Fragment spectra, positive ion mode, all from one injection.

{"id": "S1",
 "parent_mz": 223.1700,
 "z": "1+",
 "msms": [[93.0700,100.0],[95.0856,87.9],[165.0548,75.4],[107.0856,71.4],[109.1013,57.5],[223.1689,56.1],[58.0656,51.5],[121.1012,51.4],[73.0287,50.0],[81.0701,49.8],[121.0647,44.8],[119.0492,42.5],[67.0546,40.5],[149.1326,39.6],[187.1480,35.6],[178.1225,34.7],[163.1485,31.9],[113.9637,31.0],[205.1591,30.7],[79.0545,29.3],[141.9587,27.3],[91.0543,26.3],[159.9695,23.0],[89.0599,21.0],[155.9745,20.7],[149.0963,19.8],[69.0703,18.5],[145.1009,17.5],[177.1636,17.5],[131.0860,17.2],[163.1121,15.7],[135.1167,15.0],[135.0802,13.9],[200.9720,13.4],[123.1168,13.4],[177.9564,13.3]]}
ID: The ion is C14H23O2+. (p = 0.99). Elutes at 196 s.
Peak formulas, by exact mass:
- m/z 223.1689 C14H23O2+ (precursor)
- m/z 205.1591 C14H21O+ (loss of H2O)
- m/z 187.1480 C14H19+ (loss of 2 H2O)
- m/z 177.1636 C13H21+ (loss of CH2O2)
- m/z 163.1485 C12H19+ (loss of C2H4O2)
- m/z 163.1121 C11H15O+ (loss of C3H8O)
- m/z 149.1326 C11H17+ (loss of C3H6O2)
- m/z 149.0963 C10H13O+ (loss of C4H10O)
- m/z 145.1009 C11H13+ (loss of C3H10O2)
- m/z 135.1167 C10H15+ (loss of C4H8O2)
- m/z 135.0802 C9H11O+ (loss of C5H12O)
- m/z 123.1168 C9H15+
- m/z 121.1012 C9H13+
- m/z 121.0647 C8H9O+
- m/z 119.0492 C8H7O+
- m/z 109.1013 C8H13+
- m/z 107.0856 C8H11+
- m/z 95.0856 C7H11+
- m/z 93.0700 C7H9+
- m/z 91.0543 C7H7+
- m/z 81.0701 C6H9+
- m/z 79.0545 C6H7+
- m/z 73.0287 C3H5O2+
- m/z 69.0703 C5H9+
- m/z 67.0546 C5H7+

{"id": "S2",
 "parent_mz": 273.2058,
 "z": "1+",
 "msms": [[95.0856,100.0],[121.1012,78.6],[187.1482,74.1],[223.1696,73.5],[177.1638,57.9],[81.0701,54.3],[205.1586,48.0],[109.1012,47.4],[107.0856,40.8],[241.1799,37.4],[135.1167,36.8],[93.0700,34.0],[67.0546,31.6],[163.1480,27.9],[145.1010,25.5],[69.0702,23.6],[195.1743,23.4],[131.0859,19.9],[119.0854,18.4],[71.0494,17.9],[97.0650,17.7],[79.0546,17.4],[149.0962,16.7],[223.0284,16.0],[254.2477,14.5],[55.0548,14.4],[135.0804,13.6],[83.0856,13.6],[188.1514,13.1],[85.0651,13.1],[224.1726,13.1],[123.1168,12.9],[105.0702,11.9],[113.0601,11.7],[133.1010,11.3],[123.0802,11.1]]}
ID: The ion is C15H29O4+. Another ion of the same compound would help confirm this. (p = 0.95). Elutes at 197 s.
Peak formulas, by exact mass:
- m/z 241.1799 C14H25O3+ (loss of CH4O)
- m/z 223.1696 C14H23O2+ (loss of CH6O2)
- m/z 205.1586 C14H21O+ (loss of CH8O3)
- m/z 195.1743 C13H23O+ (loss of C2H6O3)
- m/z 187.1482 C14H19+ (loss of CH10O4)
- m/z 177.1638 C13H21+ (loss of C2H8O4)
- m/z 163.1480 C12H19+
- m/z 149.0962 C10H13O+
- m/z 145.1010 C11H13+
- m/z 135.1167 C10H15+
- m/z 135.0804 C9H11O+
- m/z 133.1010 C10H13+
- m/z 131.0859 C10H11+
- m/z 123.1168 C9H15+
- m/z 123.0802 C8H11O+
- m/z 121.1012 C9H13+
- m/z 119.0854 C9H11+
- m/z 113.0601 C6H9O2+
- m/z 109.1012 C8H13+
- m/z 107.0856 C8H11+
- m/z 105.0702 C8H9+
- m/z 97.0650 C6H9O+
- m/z 95.0856 C7H11+
- m/z 93.0700 C7H9+
- m/z 85.0651 C5H9O+
- m/z 83.0856 C6H11+
- m/z 81.0701 C6H9+
- m/z 79.0546 C6H7+
- m/z 71.0494 C4H7O+
- m/z 69.0702 C5H9+
- m/z 67.0546 C5H7+
- m/z 55.0548 C4H7+

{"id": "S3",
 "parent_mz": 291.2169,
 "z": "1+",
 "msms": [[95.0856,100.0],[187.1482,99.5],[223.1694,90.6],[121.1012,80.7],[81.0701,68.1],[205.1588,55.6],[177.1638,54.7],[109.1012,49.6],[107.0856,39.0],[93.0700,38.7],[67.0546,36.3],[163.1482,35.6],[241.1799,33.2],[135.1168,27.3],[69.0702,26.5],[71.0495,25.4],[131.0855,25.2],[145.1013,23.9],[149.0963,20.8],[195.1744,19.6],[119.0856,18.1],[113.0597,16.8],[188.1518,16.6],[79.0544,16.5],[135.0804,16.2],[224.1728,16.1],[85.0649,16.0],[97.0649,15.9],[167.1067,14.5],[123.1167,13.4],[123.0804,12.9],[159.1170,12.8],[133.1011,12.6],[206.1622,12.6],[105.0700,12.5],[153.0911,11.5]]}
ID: Ion C15H31O5+, likely [M+H]+ of C15H30O5; structure open. (p = 0.99). Elutes at 198 s.
Peak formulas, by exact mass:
- m/z 241.1799 C14H25O3+ (loss of CH6O2)
- m/z 223.1694 C14H23O2+ (loss of CH8O3)
- m/z 205.1588 C14H21O+ (loss of CH10O4)
- m/z 195.1744 C13H23O+ (loss of C2H8O4)
- m/z 187.1482 C14H19+
- m/z 177.1638 C13H21+
- m/z 163.1482 C12H19+
- m/z 159.1170 C12H15+
- m/z 153.0911 C9H13O2+
- m/z 149.0963 C10H13O+
- m/z 145.1013 C11H13+
- m/z 135.1168 C10H15+
- m/z 135.0804 C9H11O+
- m/z 133.1011 C10H13+
- m/z 131.0855 C10H11+
- m/z 123.1167 C9H15+
- m/z 123.0804 C8H11O+
- m/z 121.1012 C9H13+
- m/z 119.0856 C9H11+
- m/z 113.0597 C6H9O2+
- m/z 109.1012 C8H13+
- m/z 107.0856 C8H11+
- m/z 105.0700 C8H9+
- m/z 97.0649 C6H9O+
- m/z 95.0856 C7H11+
- m/z 93.0700 C7H9+
- m/z 85.0649 C5H9O+
- m/z 81.0701 C6H9+
- m/z 79.0544 C6H7+
- m/z 71.0495 C4H7O+
- m/z 69.0702 C5H9+
- m/z 67.0546 C5H7+

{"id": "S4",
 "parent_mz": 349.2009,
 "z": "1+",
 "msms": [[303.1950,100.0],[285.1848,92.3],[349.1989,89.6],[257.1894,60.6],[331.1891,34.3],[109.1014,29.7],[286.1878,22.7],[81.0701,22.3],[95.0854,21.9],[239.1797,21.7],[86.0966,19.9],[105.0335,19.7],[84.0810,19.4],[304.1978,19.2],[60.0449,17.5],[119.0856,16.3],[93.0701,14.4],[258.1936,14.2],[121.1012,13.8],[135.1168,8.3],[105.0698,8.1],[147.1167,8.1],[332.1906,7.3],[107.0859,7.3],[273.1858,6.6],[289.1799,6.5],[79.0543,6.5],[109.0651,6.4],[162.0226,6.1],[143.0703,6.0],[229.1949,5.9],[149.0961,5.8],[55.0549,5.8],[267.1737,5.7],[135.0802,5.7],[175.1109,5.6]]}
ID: Level 4: C20H28O5 | [M+H]+. Elutes at 201 s.
Peak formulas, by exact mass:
- m/z 349.1989 C20H29O5+ (precursor)
- m/z 331.1891 C20H27O4+ (loss of H2O)
- m/z 303.1950 C19H27O3+ (loss of CH2O2)
- m/z 289.1799 C18H25O3+ (loss of C2H4O2)
- m/z 285.1848 C19H25O2+ (loss of CH2O2 + H2O)
- m/z 273.1858 C18H25O2+ (loss of C2H4O3)
- m/z 267.1737 C19H23O+ (loss of CH6O4)
- m/z 257.1894 C18H25O+ (loss of C2H4O4)
- m/z 239.1797 C18H23+
- m/z 229.1949 C17H25+
- m/z 175.1109 C12H15O+
- m/z 149.0961 C10H13O+
- m/z 147.1167 C11H15+
- m/z 143.0703 C7H11O3+
- m/z 135.1168 C10H15+
- m/z 135.0802 C9H11O+
- m/z 121.1012 C9H13+
- m/z 119.0856 C9H11+
- m/z 109.1014 C8H13+
- m/z 109.0651 C7H9O+
- m/z 107.0859 C8H11+
- m/z 105.0698 C8H9+
- m/z 105.0335 C7H5O+
- m/z 95.0854 C7H11+
- m/z 93.0701 C7H9+
- m/z 81.0701 C6H9+
- m/z 79.0543 C6H7+
- m/z 55.0549 C4H7+

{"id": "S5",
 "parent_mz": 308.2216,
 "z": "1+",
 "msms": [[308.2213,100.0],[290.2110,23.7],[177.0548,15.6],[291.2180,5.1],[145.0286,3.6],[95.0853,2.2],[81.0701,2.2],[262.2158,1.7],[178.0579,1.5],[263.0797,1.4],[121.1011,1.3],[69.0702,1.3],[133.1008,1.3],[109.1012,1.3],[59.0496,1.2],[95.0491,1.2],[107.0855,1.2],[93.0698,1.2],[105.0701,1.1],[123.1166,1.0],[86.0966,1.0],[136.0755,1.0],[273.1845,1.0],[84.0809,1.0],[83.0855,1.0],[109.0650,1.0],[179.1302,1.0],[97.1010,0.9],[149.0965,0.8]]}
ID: The ion is C18H30NO3+. (p = 0.99). Elutes at 202 s.
Peak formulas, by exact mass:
- m/z 308.2213 C18H30NO3+ (precursor)
- m/z 291.2180 C18H29NO2+•
- m/z 290.2110 C18H28NO2+ (loss of H2O)
- m/z 273.1845 C18H25O2+ (loss of H2O + NH3)
- m/z 262.2158 C17H28NO+ (loss of CH2O2)
- m/z 145.0286 C9H5O2+
- m/z 136.0755 C8H10NO+
- m/z 133.1008 C10H13+
- m/z 123.1166 C9H15+
- m/z 121.1011 C9H13+
- m/z 109.1012 C8H13+
- m/z 109.0650 C7H9O+
- m/z 107.0855 C8H11+
- m/z 105.0701 C8H9+
- m/z 95.0853 C7H11+
- m/z 95.0491 C6H7O+
- m/z 93.0698 C7H9+
- m/z 86.0966 C5H12N+
- m/z 84.0809 C5H10N+
- m/z 83.0855 C6H11+
- m/z 81.0701 C6H9+
- m/z 69.0702 C5H9+
- m/z 59.0496 C3H7O+

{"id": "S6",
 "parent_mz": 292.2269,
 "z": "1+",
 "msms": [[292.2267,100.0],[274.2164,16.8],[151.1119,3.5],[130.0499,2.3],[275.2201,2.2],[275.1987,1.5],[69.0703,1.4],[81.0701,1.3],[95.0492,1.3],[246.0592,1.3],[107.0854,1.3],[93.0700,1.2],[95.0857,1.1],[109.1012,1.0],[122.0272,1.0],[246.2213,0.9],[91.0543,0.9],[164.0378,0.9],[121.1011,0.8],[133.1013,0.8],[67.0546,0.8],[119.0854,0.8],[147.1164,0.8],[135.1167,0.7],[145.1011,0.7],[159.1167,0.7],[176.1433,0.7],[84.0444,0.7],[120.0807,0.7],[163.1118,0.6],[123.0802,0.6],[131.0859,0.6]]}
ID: The ion is C18H30NO2+. (p = 0.99). Elutes at 203 s.
Peak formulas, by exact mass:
- m/z 292.2267 C18H30NO2+ (precursor)
- m/z 274.2164 C18H28NO+ (loss of H2O)
- m/z 246.2213 C17H28N+ (loss of CH2O2)
- m/z 176.1433 C12H18N+
- m/z 159.1167 C12H15+
- m/z 151.1119 C10H15O+
- m/z 147.1164 C11H15+
- m/z 145.1011 C11H13+
- m/z 135.1167 C10H15+
- m/z 133.1013 C10H13+
- m/z 121.1011 C9H13+
- m/z 119.0854 C9H11+
- m/z 109.1012 C8H13+
- m/z 107.0854 C8H11+
- m/z 95.0857 C7H11+
- m/z 95.0492 C6H7O+
- m/z 93.0700 C7H9+
- m/z 91.0543 C7H7+
- m/z 84.0444 C4H6NO+
- m/z 81.0701 C6H9+
- m/z 69.0703 C5H9+
- m/z 67.0546 C5H7+

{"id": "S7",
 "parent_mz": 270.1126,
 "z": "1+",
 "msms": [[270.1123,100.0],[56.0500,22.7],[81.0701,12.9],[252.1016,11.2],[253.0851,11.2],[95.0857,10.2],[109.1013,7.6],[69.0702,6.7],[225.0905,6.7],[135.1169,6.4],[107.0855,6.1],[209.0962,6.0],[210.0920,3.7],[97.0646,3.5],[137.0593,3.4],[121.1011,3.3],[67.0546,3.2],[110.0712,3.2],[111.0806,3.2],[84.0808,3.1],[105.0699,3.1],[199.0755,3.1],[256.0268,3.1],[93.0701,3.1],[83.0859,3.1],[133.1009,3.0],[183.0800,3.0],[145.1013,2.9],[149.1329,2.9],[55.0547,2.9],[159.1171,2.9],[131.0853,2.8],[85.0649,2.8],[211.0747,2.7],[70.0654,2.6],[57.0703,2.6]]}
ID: The ion is C16H16NO3+. (p = 1.00). Elutes at 203 s.
Possible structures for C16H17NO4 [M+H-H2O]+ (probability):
- Noroxymorphone, O=C1CCC2(O)C3Cc4ccc(O)c5c4C2(CCN3)C1O5 (0.19)
- none of these (0.81)
Peak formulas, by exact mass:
- m/z 270.1123 C16H16NO3+ (precursor)
- m/z 253.0851 C16H13O3+ (loss of NH3)
- m/z 252.1016 C16H14NO2+ (loss of H2O)
- m/z 225.0905 C15H13O2+ (loss of CH3NO)
- m/z 211.0747 C14H11O2+ (loss of C2H5NO)
- m/z 210.0920 C14H12NO+ (loss of C2H4O2)
- m/z 209.0962 C15H13O+ (loss of CH3NO2)
- m/z 199.0755 C13H11O2+ (loss of C3H5NO)
- m/z 183.0800 C13H11O+ (loss of C3H5NO2)
- m/z 145.1013 C11H13+
- m/z 137.0593 C8H9O2+
- m/z 133.1009 C10H13+
- m/z 131.0853 C10H11+
- m/z 111.0806 C7H11O+
- m/z 107.0855 C8H11+
- m/z 105.0699 C8H9+
- m/z 97.0646 C6H9O+
- m/z 95.0857 C7H11+
- m/z 93.0701 C7H9+
- m/z 85.0649 C5H9O+
- m/z 84.0808 C5H10N+
- m/z 83.0859 C6H11+
- m/z 81.0701 C6H9+
- m/z 70.0654 C4H8N+
- m/z 69.0702 C5H9+
- m/z 67.0546 C5H7+
- m/z 57.0703 C4H9+
- m/z 56.0500 C3H6N+
- m/z 55.0547 C4H7+

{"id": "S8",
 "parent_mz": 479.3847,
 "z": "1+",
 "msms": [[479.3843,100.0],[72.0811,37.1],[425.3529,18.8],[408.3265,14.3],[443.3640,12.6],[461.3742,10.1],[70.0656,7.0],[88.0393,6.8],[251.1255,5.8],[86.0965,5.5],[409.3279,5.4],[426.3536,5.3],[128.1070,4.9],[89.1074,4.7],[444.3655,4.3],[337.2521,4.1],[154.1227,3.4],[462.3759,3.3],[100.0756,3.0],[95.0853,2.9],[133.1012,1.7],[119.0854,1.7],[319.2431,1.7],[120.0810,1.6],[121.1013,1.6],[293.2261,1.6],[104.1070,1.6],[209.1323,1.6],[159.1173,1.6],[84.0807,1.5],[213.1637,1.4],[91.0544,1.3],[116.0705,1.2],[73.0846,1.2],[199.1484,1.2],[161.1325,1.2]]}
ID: [M+H]+ of C28H50N2O4. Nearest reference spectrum Putrescine-CA, CC(CCC(=O)NCCCCN)C1CCC2C3C(O)CC4CC(O)CCC4(C)C3CC(O)C12C; the fit is partial, so an isomer is as likely. Elutes at 209 s.
Peak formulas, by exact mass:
- m/z 479.3843 C28H51N2O4+ (precursor)
- m/z 461.3742 C28H49N2O3+ (loss of H2O)
- m/z 443.3640 C28H47N2O2+ (loss of 2 H2O)
- m/z 425.3529 C28H45N2O+ (loss of 3 H2O)
- m/z 408.3265 C28H42NO+ (loss of H9NO3)
- m/z 213.1637 C16H21+
- m/z 209.1323 C16H17+
- m/z 199.1484 C15H19+
- m/z 161.1325 C12H17+
- m/z 159.1173 C12H15+
- m/z 154.1227 C9H16NO+
- m/z 133.1012 C10H13+
- m/z 128.1070 C7H14NO+
- m/z 119.0854 C9H11+
- m/z 100.0756 C5H10NO+
- m/z 95.0853 C7H11+
- m/z 89.1074 C4H13N2+
- m/z 72.0811 C4H10N+

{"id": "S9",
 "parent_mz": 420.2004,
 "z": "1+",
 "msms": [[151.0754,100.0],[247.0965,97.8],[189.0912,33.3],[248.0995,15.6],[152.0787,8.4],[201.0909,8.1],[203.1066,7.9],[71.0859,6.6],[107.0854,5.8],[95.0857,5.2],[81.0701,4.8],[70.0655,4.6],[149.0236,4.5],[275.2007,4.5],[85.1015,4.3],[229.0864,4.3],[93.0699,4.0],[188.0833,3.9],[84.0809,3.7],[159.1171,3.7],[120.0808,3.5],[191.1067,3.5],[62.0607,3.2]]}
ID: Ion C22H30NO7+, likely [M+NH4]+ of C22H26O7; structure open. (p = 0.97). Elutes at 213 s.
Possible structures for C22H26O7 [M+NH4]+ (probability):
- Tupichilignan A, COc1ccc(CC2C(=O)OCC2C(O)c2ccc(OC)c(OC)c2)cc1OC (0.16)
- Methyltrachelogenin, COc1ccc(CC2COC(=O)C2(O)Cc2ccc(OC)c(OC)c2)cc1OC (0.08)
- none of these (0.76)
Peak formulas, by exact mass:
- m/z 275.2007 C18H27O2+
- m/z 247.0965 C14H15O4+
- m/z 229.0864 C14H13O3+
- m/z 203.1066 C13H15O2+
- m/z 201.0909 C13H13O2+
- m/z 189.0912 C12H13O2+
- m/z 151.0754 C9H11O2+
- m/z 149.0236 C8H5O3+
- m/z 107.0854 C8H11+
- m/z 95.0857 C7H11+
- m/z 85.1015 C6H13+
- m/z 81.0701 C6H9+
- m/z 71.0859 C5H11+

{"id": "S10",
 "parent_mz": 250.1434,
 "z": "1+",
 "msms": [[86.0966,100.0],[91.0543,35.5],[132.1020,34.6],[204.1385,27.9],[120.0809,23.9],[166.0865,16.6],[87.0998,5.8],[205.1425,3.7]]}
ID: The ion is C14H20NO3+. Likely class: Carboxylic acids and derivatives. (p = 1.00). Elutes at 214 s.
Peak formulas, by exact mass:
- m/z 204.1385 C13H18NO+ (loss of CH2O2)
- m/z 166.0865 C9H12NO2+ (loss of C5H8O)
- m/z 132.1020 C6H14NO2+
- m/z 120.0809 C8H10N+
- m/z 91.0543 C7H7+
- m/z 86.0966 C5H12N+

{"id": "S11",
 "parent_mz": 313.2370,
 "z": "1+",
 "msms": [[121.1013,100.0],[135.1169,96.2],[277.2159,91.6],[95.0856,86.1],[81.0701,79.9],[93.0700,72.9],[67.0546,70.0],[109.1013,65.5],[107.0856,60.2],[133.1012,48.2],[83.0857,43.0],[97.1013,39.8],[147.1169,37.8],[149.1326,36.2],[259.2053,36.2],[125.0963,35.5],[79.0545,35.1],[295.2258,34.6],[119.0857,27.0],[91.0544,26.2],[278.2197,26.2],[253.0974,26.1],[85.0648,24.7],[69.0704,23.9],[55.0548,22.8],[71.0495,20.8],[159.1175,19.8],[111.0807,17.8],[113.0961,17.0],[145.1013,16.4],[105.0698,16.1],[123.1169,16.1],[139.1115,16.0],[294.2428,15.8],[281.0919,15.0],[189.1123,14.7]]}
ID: The ion is C18H33O4+. (p = 1.00). Elutes at 218 s.
Peak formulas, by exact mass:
- m/z 295.2258 C18H31O3+ (loss of H2O)
- m/z 277.2159 C18H29O2+ (loss of 2 H2O)
- m/z 259.2053 C18H27O+ (loss of 3 H2O)
- m/z 189.1123 C9H17O4+
- m/z 159.1175 C12H15+
- m/z 149.1326 C11H17+
- m/z 147.1169 C11H15+
- m/z 145.1013 C11H13+
- m/z 139.1115 C9H15O+
- m/z 135.1169 C10H15+
- m/z 133.1012 C10H13+
- m/z 125.0963 C8H13O+
- m/z 123.1169 C9H15+
- m/z 121.1013 C9H13+
- m/z 119.0857 C9H11+
- m/z 113.0961 C7H13O+
- m/z 111.0807 C7H11O+
- m/z 109.1013 C8H13+
- m/z 107.0856 C8H11+
- m/z 105.0698 C8H9+
- m/z 97.1013 C7H13+
- m/z 95.0856 C7H11+
- m/z 93.0700 C7H9+
- m/z 91.0544 C7H7+
- m/z 85.0648 C5H9O+
- m/z 83.0857 C6H11+
- m/z 81.0701 C6H9+
- m/z 79.0545 C6H7+
- m/z 71.0495 C4H7O+
- m/z 69.0704 C5H9+
- m/z 67.0546 C5H7+
- m/z 55.0548 C4H7+

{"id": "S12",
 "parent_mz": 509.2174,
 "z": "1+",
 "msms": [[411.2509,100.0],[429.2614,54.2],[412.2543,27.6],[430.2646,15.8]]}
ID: Ion C24H38NaO8S+, likely [M+Na]+ of C24H38O8S; structure open. Likely class: Steroids and steroid derivatives. (p = 0.99). Elutes at 219 s.
Possible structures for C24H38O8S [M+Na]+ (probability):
- CC(CCC(=O)O)C1CCC2C3C(O)CC4CC(OS(=O)(=O)O)CCC4(C)C3CC(=O)C12C (in silico) (0.13)
- CC(CCC(=O)O)C1CCC2C3C(OS(=O)(=O)O)CC4CC(=O)CCC4(C)C3CC(O)C12C (0.13)
- CC(CCC(=O)O)C1CCC2C3C(=O)CC4CC(O)CCC4(C)C3CC(OS(=O)(=O)O)C12C (in silico) (0.03)
- none of these (0.71)
Peak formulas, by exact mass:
- m/z 429.2614 C24H38NaO5+ (loss of SO3)
- m/z 411.2509 C24H36NaO4+ (loss of H2O4S)

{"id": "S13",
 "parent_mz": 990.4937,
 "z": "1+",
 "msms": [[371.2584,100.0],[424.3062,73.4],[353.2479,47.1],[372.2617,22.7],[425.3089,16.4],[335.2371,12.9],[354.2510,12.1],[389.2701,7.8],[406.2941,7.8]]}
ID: The ion is C48H80NO16S2+. Another ion of the same compound would help confirm this. (p = 0.96). Elutes at 219 s.
Peak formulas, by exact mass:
- m/z 406.2941 C24H40NO4+
- m/z 371.2584 C24H35O3+
- m/z 353.2479 C24H33O2+
- m/z 335.2371 C24H31O+

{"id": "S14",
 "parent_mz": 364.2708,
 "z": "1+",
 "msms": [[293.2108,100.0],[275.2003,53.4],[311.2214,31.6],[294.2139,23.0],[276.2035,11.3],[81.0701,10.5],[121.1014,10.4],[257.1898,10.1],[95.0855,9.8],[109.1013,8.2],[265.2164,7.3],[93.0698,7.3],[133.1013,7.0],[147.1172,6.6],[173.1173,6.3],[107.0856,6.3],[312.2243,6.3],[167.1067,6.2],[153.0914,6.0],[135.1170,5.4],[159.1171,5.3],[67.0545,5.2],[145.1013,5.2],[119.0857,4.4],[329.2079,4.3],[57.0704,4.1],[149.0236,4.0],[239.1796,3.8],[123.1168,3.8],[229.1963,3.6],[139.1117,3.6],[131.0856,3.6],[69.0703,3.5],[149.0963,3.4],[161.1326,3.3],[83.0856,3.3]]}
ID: Ion C18H38NO6+, likely [M+NH4]+ of C18H34O6; structure open. (p = 0.97). Elutes at 223 s.
Possible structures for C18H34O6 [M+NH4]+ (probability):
- Phloionic acid, O=C(O)CCCCCCCC(O)C(O)CCCCCCCC(=O)O (0.46)
- none of these (0.54)
Peak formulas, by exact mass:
- m/z 311.2214 C18H31O4+ (loss of 2 H2O + NH3)
- m/z 293.2108 C18H29O3+ (loss of H9NO3)
- m/z 275.2003 C18H27O2+ (loss of H11NO4)
- m/z 265.2164 C17H29O2+ (loss of CH9NO4)
- m/z 173.1173 C9H17O3+
- m/z 167.1067 C10H15O2+
- m/z 159.1171 C12H15+
- m/z 153.0914 C9H13O2+
- m/z 147.1172 C11H15+
- m/z 145.1013 C11H13+
- m/z 135.1170 C10H15+
- m/z 133.1013 C10H13+
- m/z 121.1014 C9H13+
- m/z 119.0857 C9H11+
- m/z 109.1013 C8H13+
- m/z 107.0856 C8H11+
- m/z 95.0855 C7H11+
- m/z 93.0698 C7H9+
- m/z 81.0701 C6H9+
- m/z 67.0545 C5H7+
- m/z 57.0704 C4H9+

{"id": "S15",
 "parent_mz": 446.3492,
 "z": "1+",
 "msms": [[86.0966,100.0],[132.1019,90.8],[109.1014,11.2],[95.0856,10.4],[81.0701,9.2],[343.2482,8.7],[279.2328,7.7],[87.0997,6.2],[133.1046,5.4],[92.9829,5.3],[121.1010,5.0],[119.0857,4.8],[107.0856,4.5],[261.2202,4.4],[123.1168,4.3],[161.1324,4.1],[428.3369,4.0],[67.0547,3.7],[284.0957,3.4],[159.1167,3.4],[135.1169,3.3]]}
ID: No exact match. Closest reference: Ile/Leu-gMCA, CCC(C)C(NC(=O)CCC(C)C1CCC2C3C(O)C(O)C4CC(O)CCC4(C)C3CCC12C)C(=O)O ([M+H]+ 522.3789), shifted by -76.0313 (-C6H4). So [M+H]+ of C24H47NO6. The formula is firmer than the structure. Elutes at 223 s.
Peak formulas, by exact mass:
- m/z 428.3369 C24H46NO5+ (loss of H2O)
- m/z 161.1324 C12H17+
- m/z 159.1167 C12H15+
- m/z 135.1169 C10H15+
- m/z 132.1019 C6H14NO2+
- m/z 123.1168 C9H15+
- m/z 121.1010 C9H13+
- m/z 119.0857 C9H11+
- m/z 109.1014 C8H13+
- m/z 107.0856 C8H11+
- m/z 95.0856 C7H11+
- m/z 86.0966 C5H12N+
- m/z 81.0701 C6H9+

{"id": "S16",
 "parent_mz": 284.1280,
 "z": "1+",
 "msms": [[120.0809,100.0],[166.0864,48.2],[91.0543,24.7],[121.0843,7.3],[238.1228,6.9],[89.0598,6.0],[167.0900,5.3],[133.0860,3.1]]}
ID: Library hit: O=C(Cc1ccccc1)NC(Cc1ccccc1)C(=O)O; C17H17NO3; [M+H]+. Elutes at 225 s.
Peak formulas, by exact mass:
- m/z 238.1228 C16H16NO+ (loss of CH2O2)
- m/z 166.0864 C9H12NO2+ (piece *NC(Cc1ccccc1)C(=O)O)
- m/z 120.0809 C8H10N+ phenylalanine immonium
- m/z 91.0543 C7H7+ benzyl/tropylium

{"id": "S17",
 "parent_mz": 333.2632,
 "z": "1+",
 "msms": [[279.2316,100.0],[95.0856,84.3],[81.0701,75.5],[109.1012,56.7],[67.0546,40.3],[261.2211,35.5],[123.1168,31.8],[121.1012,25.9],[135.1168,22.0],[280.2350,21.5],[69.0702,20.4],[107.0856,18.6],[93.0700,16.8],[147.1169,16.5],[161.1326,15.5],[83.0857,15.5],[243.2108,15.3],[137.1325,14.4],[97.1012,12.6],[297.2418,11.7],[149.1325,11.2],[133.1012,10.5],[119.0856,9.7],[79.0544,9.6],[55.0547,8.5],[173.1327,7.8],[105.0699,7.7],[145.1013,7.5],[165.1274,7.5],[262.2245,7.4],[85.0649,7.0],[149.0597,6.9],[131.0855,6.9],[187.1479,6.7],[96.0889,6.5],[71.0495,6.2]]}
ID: Ion C18H37O5+, likely [M+H]+ of C18H36O5; structure open. Likely class: Fatty Acyls. (p = 0.97). Elutes at 226 s.
Possible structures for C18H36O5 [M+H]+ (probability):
- CCCCCC(O)C(O)CC(O)CCCCCCCCC(=O)O (in silico) (0.05)
- 9,10,13-trihydroxystearic acid, CCCCCC(O)CCC(O)C(O)CCCCCCCC(=O)O (0.04)
- 9,12,13-trihydroxyoctadecanoic acid, CCCCCC(O)C(O)CCC(O)CCCCCCCC(=O)O (in silico) (0.03)
- none of these (0.88)
Peak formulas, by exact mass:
- m/z 297.2418 C18H33O3+ (loss of 2 H2O)
- m/z 279.2316 C18H31O2+ (loss of 3 H2O)
- m/z 261.2211 C18H29O+ (loss of H8O4)
- m/z 243.2108 C18H27+ (loss of H10O5)
- m/z 173.1327 C13H17+
- m/z 165.1274 C11H17O+
- m/z 161.1326 C12H17+
- m/z 149.1325 C11H17+
- m/z 147.1169 C11H15+
- m/z 145.1013 C11H13+
- m/z 137.1325 C10H17+
- m/z 135.1168 C10H15+
- m/z 133.1012 C10H13+
- m/z 131.0855 C10H11+
- m/z 123.1168 C9H15+
- m/z 121.1012 C9H13+
- m/z 119.0856 C9H11+
- m/z 109.1012 C8H13+
- m/z 107.0856 C8H11+
- m/z 105.0699 C8H9+
- m/z 97.1012 C7H13+
- m/z 95.0856 C7H11+
- m/z 93.0700 C7H9+
- m/z 85.0649 C5H9O+
- m/z 83.0857 C6H11+
- m/z 81.0701 C6H9+
- m/z 79.0544 C6H7+
- m/z 71.0495 C4H7O+
- m/z 69.0702 C5H9+
- m/z 67.0546 C5H7+
- m/z 55.0547 C4H7+

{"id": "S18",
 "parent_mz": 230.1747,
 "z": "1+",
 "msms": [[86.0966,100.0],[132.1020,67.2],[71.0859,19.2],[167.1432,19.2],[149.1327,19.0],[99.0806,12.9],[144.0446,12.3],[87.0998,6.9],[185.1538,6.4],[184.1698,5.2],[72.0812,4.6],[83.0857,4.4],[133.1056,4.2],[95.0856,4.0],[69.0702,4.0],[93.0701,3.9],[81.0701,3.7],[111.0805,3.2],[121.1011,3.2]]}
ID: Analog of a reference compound (CCCCC(=O)NC(CC(C)C)C(=O)O); mass difference +14.0157, +CH2. Ion C12H24NO3+, neutral C12H23NO3. Probably one more CH2 (methylated form or homolog); the site is not known. The formula is firmer than the structure. Elutes at 230 s.
Peak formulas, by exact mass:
- m/z 184.1698 C11H22NO+ (loss of CH2O2)
- m/z 167.1432 C11H19O+ (loss of CH5NO2)
- m/z 149.1327 C11H17+ (loss of CH7NO3)
- m/z 132.1020 C6H14NO2+ (loss of C6H10O)
- m/z 121.1011 C9H13+
- m/z 111.0805 C7H11O+
- m/z 99.0806 C6H11O+
- m/z 95.0856 C7H11+
- m/z 93.0701 C7H9+
- m/z 86.0966 C5H12N+
- m/z 83.0857 C6H11+
- m/z 81.0701 C6H9+
- m/z 71.0859 C5H11+
- m/z 69.0702 C5H9+

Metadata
Organism: Mus musculus
Instrument: QExactive
Material: feces
Time: 1 week
Strain: DBA/2J
Study: Mouse Paroxetine administration
